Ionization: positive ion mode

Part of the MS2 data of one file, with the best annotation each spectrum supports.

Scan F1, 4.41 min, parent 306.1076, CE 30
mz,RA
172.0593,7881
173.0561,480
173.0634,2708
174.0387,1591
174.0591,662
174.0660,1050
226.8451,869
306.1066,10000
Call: No annotation.

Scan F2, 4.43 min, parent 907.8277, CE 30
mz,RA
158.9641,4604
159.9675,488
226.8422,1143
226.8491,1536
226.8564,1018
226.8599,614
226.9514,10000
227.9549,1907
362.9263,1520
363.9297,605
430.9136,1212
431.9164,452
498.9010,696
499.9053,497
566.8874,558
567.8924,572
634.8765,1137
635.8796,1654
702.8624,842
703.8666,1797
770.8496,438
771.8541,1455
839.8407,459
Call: Unassigned.

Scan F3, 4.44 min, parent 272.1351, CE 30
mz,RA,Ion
96.0444,750,C5H6NO+ (C5H12N4O3 lost)
123.0665,10000,C5H7N4+ (C5H11NO4 lost)
140.0930,2313,C5H10N5+ (C5H8O4 lost)
226.8422,980,
226.8456,1396,
226.8493,1007,
226.8515,1318,
226.8581,712,
255.1086,4915,C10H15N4O4+ (NH3 lost)
272.1353,8096,C10H18N5O4+ (precursor)
Call: Likely formula C10H17N5O4 ([M+H]+, ion C10H18N5O4+). Class: Purine nucleosides. Confidence 0.96.

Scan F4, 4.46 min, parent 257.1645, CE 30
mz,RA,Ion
84.0809,732,C5H10N+ (C11H11NO lost)
91.0542,10000,C7H7+ (C9H14N2O lost)
123.0550,1295,C6H7N2O+ (C10H14 lost)
124.0583,657,
124.0756,3865,C7H10NO+ (C9H11N lost)
125.0707,837,C6H9N2O+ (C10H12 lost)
134.0963,9668,C9H12N+ (C7H9NO lost)
226.8515,667,
257.1641,6665,C16H21N2O+ (precursor)
Call: Likely formula C16H20N2O ([M+H]+, ion C16H21N2O+). Confidence 0.85.

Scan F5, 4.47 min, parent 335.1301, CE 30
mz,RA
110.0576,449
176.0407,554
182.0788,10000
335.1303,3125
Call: Unassigned.

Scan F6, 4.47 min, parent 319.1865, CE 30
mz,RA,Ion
116.0470,2001,
160.0369,5376,
160.0968,10000,C7H14NO3+ (C7H13NO3 lost)
166.0838,798,
182.0787,855,
319.1865,872,C14H27N2O6+ (precursor)
Call: Ion formula C14H27N2O6+; adduct and structure open. Another ion of the same compound would help confirm this. Confidence 0.93.

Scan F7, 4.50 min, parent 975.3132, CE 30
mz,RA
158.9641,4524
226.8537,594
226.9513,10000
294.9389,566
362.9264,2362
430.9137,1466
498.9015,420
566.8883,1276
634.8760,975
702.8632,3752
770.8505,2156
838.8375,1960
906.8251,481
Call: Unassigned.

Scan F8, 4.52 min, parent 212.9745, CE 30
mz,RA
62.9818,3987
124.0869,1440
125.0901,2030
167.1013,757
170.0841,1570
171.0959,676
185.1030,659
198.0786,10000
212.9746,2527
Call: No confident match or formula.
